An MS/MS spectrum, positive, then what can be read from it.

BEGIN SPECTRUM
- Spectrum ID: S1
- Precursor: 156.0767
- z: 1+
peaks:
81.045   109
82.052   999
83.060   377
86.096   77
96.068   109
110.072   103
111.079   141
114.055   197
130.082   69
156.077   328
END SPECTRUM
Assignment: C6H10N3O2+; most likely C6H9N3O2 as [M+H]+. No structure assigned. Confidence 0.89. RT 2.4 min.
Assigned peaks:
  81.045 C4H5N2+ loss of C2H5NO2
  83.060 C4H7N2+ loss of C2H3NO2
  110.072 C5H8N3+ loss of CH2O2
  114.055 C5H8NO2+ loss of CH2N2
  156.077 precursor
Chance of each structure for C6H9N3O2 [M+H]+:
  NC(Cc1cn2n1C2)C(=O)O, p=0.21
  histidine, NC(Cc1c[nH]cn1)C(=O)O, p=0.10
  none of these, p=0.69

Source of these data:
Source: Mus musculus
MS platform: Q Exactive
Study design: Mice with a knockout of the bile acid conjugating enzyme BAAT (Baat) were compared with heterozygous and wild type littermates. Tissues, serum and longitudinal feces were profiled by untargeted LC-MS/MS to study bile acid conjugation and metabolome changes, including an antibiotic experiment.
Extract: 70% methanol
Material: blood serum
Project: BAAT knockout mouse metabolome
